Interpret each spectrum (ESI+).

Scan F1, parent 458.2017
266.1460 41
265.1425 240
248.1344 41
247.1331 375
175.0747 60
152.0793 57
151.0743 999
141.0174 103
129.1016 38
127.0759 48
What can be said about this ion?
Ion C21H32NO10+, likely [M+NH4]+ of C21H28O10; structure open. Likely class: Organooxygen compounds. Estimated probability 0.97.
Ranked candidates for C21H28O10 [M+NH4]+: gamma-CEHC glucuronide, Cc1c(OC2OC(C(=O)O)C(O)C(O)C2O)cc2c(c1C)OC(C)(CCC(=O)O)CC2: 45%; other: 55%
Annotated peaks: 265.1425 C15H21O4+; 247.1331 C15H19O3+; 175.0747 C11H11O2+; 151.0743 C9H11O2+; 141.0174 C6H5O4+; 127.0759 C7H11O2+

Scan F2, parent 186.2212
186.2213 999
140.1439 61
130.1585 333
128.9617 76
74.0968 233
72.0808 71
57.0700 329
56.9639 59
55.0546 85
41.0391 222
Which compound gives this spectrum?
Ion formula C12H28N+; adduct and structure open. Estimated probability 1.00.
Annotated peaks: 186.2213 C12H28N+ precursor; 130.1585 C8H20N+ (C4H8 lost); 74.0968 C4H12N+; 72.0808 C4H10N+; 57.0700 C4H9+; 55.0546 C4H7+; 41.0391 C3H5+

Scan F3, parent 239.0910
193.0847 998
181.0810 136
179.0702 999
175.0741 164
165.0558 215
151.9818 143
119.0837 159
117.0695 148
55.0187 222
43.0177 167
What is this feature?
Ion formula C12H15O5+; adduct and structure open. Estimated probability 0.97.
Annotated peaks: 193.0847 C11H13O3+ (CH2O2 lost); 179.0702 C10H11O3+ (C2H4O2 lost); 175.0741 C11H11O2+ (CH2O2 + H2O lost); 117.0695 C9H9+; 43.0177 C2H3O+

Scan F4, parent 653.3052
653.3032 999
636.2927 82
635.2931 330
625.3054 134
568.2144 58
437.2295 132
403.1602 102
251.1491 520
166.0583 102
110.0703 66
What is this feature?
Ion C31H41N8O8+, likely [M+H]+ of C31H40N8O8; structure open. Likely class: Carboxylic acids and derivatives. Estimated probability 0.98.
Ranked candidates for C31H40N8O8 [M+H]+: CCC(C)C1NC(=O)C(Cc2cnc[nH]2)NC(=O)C(Cc2c[nH]c3ccccc23)NC(=O)C(CCC(=O)O)NC(=O)C(CO)NC1=O (in silico): 11%; CC(C)CC1NC(=O)C(Cc2cnc[nH]2)NC(=O)C(Cc2c[nH]c3ccccc23)NC(=O)C(CCC(=O)O)NC(=O)C(CO)NC1=O (in silico): 5%; other: 84%
Annotated peaks: 653.3032 C31H41N8O8+ precursor; 635.2931 C31H39N8O7+ (H2O lost); 625.3054 C30H41N8O7+ (CO lost); 568.2144 C26H30N7O8+ (C5H11N lost); 110.0703 C5H8N3+

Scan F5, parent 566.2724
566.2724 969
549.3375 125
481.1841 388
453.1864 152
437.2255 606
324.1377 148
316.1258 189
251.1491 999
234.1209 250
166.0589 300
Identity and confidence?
Ion C28H36N7O6+, likely [M+H]+ of C28H35N7O6; structure open. Likely class: Carboxylic acids and derivatives. Estimated probability 0.94.
Annotated peaks: 566.2724 C28H36N7O6+ precursor; 453.1864 C22H25N6O5+; 437.2255 C20H31N5O6+•; 324.1377 C23H18NO+; 316.1258 C11H18N5O6+

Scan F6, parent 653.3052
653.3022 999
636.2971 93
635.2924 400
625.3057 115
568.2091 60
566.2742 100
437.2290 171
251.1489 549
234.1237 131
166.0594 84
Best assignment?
Ion C31H41N8O8+, likely [M+H]+ of C31H40N8O8; structure open. Likely class: Carboxylic acids and derivatives. Estimated probability 0.97.
Ranked candidates for C31H40N8O8 [M+H]+: CCC(C)C1NC(=O)C(Cc2cnc[nH]2)NC(=O)C(Cc2c[nH]c3ccccc23)NC(=O)C(CCC(=O)O)NC(=O)C(CO)NC1=O (in silico): 11%; CC(C)CC1NC(=O)C(Cc2cnc[nH]2)NC(=O)C(Cc2c[nH]c3ccccc23)NC(=O)C(CCC(=O)O)NC(=O)C(CO)NC1=O (in silico): 5%; other: 84%
Annotated peaks: 653.3022 C31H41N8O8+ precursor; 635.2924 C31H39N8O7+ (H2O lost); 625.3057 C30H41N8O7+ (CO lost); 234.1237 C12H16N3O2+

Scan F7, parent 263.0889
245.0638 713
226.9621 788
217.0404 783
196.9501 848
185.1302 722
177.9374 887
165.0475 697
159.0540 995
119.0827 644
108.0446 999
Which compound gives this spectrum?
Unassigned.

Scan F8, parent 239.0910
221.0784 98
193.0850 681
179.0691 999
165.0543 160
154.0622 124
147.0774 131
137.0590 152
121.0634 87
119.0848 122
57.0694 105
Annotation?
Ion C12H15O5+, likely [M+H]+ of C12H14O5; structure open. Estimated probability 0.77.
Ranked candidates for C12H14O5 [M+H]+: 3-carboxy-4-methyl-5-propylene-2-furanpropanoic acid, CC=Cc1oc(CCC(=O)O)c(C(=O)O)c1C: 40%; 3,4-dimethyl-5-carboxyethyl-2-furanacrylic acid, Cc1c(C=CC(=O)O)oc(CCC(=O)O)c1C: 5%; other: 55%
Annotated peaks: 193.0850 C11H13O3+ (CH2O2 lost); 179.0691 C10H11O3+ (C2H4O2 lost); 165.0543 C9H9O3+ (C3H6O2 lost); 154.0622 C8H10O3+•; 137.0590 C8H9O2+; 119.0848 C9H11+; 57.0694 C4H9+

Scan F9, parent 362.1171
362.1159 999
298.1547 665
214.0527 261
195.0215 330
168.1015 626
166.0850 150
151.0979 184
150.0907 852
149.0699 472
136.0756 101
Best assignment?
C17H19N3O4S, seen as [M+H]+; assigned to Omeprazole sulfone, COc1ccc2nc(S(=O)(=O)Cc3ncc(C)c(OC)c3C)[nH]c2c1. Likely class: Benzimidazoles. Estimated probability 0.94.
Ranked candidates for C17H19N3O4S [M+H]+: Omeprazole sulfone, COc1ccc2nc(S(=O)(=O)Cc3ncc(C)c(OC)c3C)[nH]c2c1: 94%; other: 6%
Annotated peaks: 362.1159 C17H20N3O4S+ precursor; 298.1547 C17H20N3O2+ (O2S lost); 214.0527 C9H12NO3S+ (*S(=O)(=O)Cc1ncc(C)c(OC)c1C); 168.1015 C9H14NO2+; 166.0850 C9H12NO2+; 151.0979 C9H13NO+•; 150.0907 C9H12NO+ (*Cc1ncc(C)c(OC)c1C); 149.0699 C8H9N2O+ (*c1nc2ccc(OC)cc2[nH]1); 136.0756 C8H10NO+ (*c1ncc(C)c(OC)c1C)

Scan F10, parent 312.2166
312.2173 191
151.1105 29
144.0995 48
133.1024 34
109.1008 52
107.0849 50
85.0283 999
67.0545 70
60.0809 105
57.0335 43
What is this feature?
Fragments are those of a acylcarnitine. Mass fits CAR 10:2, C17H29NO4, as [M+H]+.
Annotated peaks: 312.2173 C17H30NO4+ precursor; 109.1008 C8H13+; 107.0849 C8H11+; 85.0283 C4H5O2+; 67.0545 C5H7+; 60.0809 C3H10N+; 57.0335 C3H5O+

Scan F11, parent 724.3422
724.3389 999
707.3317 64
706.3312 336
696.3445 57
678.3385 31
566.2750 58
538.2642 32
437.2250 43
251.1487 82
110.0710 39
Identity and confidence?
Ion C34H46N9O9+, likely [M+H]+ of C34H45N9O9; structure open. Likely class: Carboxylic acids and derivatives. Estimated probability 0.92.
Ranked candidates for C34H45N9O9 [M+H]+: CCC(C)C1NC(=O)C(Cc2cnc[nH]2)NC(=O)C(Cc2c[nH]c3ccccc23)NC(=O)C(CCC(=O)O)NC(=O)C(CO)NC(=O)C(C)NC1=O (in silico): 6%; CC(C)CC1NC(=O)C(C)NC(=O)C(CO)NC(=O)C(CCC(=O)O)NC(=O)C(Cc2c[nH]c3ccccc23)NC(=O)C(Cc2cnc[nH]2)NC1=O (in silico): 4%; other: 90%
Annotated peaks: 724.3389 C34H46N9O9+ precursor; 706.3312 C34H44N9O8+ (H2O lost); 696.3445 C33H46N9O8+ (CO lost); 538.2642 C28H36N5O6+; 110.0710 C5H8N3+

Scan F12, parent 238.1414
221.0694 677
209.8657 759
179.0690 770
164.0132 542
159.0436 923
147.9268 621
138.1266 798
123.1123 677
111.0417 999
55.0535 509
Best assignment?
No annotation.

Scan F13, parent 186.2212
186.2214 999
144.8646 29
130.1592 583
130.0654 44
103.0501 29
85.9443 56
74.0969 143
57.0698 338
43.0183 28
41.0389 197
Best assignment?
Ion formula C12H28N+; adduct and structure open. Likely class: Organonitrogen compounds. Estimated probability 1.00.
Annotated peaks: 186.2214 C12H28N+ precursor; 130.1592 C8H20N+ (C4H8 lost); 74.0969 C4H12N+; 57.0698 C4H9+; 41.0389 C3H5+

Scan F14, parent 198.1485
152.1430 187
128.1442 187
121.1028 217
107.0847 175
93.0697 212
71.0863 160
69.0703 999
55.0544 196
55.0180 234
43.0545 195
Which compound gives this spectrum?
Ion formula C11H20NO2+; adduct and structure open. Estimated probability 0.99.
Ranked candidates for C11H19NO2 [M+H]+: azacyclododecane-2,12-dione, O=C1CCCCCCCCCC(=O)N1: 13%; other: 87%
Annotated peaks: 152.1430 C10H18N+ (CH2O2 lost); 107.0847 C8H11+ (C3H9NO2 lost); 93.0697 C7H9+; 71.0863 C5H11+; 69.0703 C5H9+; 55.0544 C4H7+; 55.0180 C3H3O+; 43.0545 C3H7+

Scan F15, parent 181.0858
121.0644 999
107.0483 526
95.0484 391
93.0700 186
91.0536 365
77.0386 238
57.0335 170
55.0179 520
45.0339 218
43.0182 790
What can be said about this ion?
Ion formula C10H13O3+; adduct and structure open. Estimated probability 1.00.
Annotated peaks: 121.0644 C8H9O+ (C2H4O2 lost); 107.0483 C7H7O+ (C3H6O2 lost); 95.0484 C6H7O+ (C4H6O2 lost); 93.0700 C7H9+ (C3H4O3 lost); 91.0536 C7H7+ (C3H6O3 lost); 77.0386 C6H5+; 57.0335 C3H5O+; 55.0179 C3H3O+; 45.0339 C2H5O+; 43.0182 C2H3O+

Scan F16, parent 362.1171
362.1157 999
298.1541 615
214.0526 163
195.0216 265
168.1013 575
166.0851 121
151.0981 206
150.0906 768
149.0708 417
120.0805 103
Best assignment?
C17H19N3O4S, [M+H]+: Omeprazole sulfone or an isomer (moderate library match). COc1ccc2[nH]c(S(=O)(=O)Cc3ncc(C)c(OC)c3C)nc2c1. Class: Organoheterocyclic compounds / Benzimidazoles.
Annotated peaks: 362.1157 C17H20N3O4S+ precursor; 298.1541 C17H20N3O2+ (O2S lost); 214.0526 C9H12NO3S+; 168.1013 C9H14NO2+; 166.0851 C9H12NO2+; 151.0981 C9H13NO+•; 150.0906 C9H12NO+; 149.0708 C8H9N2O+; 120.0805 C8H10N+

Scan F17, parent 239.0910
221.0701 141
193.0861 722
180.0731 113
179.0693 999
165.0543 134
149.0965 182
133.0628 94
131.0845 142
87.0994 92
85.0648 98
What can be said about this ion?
Ion formula C12H15O5+; adduct and structure open. Estimated probability 0.98.
Annotated peaks: 193.0861 C11H13O3+ (CH2O2 lost); 179.0693 C10H11O3+ (C2H4O2 lost); 165.0543 C9H9O3+ (C3H6O2 lost); 149.0965 C10H13O+ (C2H2O4 lost); 131.0845 C10H11+; 85.0648 C5H9O+

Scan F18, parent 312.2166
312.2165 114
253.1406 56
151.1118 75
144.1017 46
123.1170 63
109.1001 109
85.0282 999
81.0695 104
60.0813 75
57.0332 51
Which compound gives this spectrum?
Ion formula C17H30NO4+; adduct and structure open. Likely class: Fatty Acyls. Estimated probability 1.00.
Annotated peaks: 312.2165 C17H30NO4+ precursor; 151.1118 C10H15O+; 144.1017 C7H14NO2+; 123.1170 C9H15+; 109.1001 C8H13+; 85.0282 C4H5O2+; 81.0695 C6H9+; 60.0813 C3H10N+; 57.0332 C3H5O+

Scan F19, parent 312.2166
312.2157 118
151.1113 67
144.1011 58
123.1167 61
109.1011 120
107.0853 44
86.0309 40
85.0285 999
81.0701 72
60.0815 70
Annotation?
Level 3: CAR 10:2 | C17H29NO4 | [M+H]+. Double-bond position and branching are not determined.
Annotated peaks: 312.2157 C17H30NO4+ precursor; 151.1113 C10H15O+; 144.1011 C7H14NO2+; 123.1167 C9H15+; 109.1011 C8H13+; 107.0853 C8H11+; 85.0285 C4H5O2+; 81.0701 C6H9+; 60.0815 C3H10N+

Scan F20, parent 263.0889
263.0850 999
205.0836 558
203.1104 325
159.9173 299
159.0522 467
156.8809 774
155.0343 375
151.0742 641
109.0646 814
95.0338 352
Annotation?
Unknown.

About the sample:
Source: Homo sapiens
Instrument: 6545 Q-TOF LC/MS
Dataset: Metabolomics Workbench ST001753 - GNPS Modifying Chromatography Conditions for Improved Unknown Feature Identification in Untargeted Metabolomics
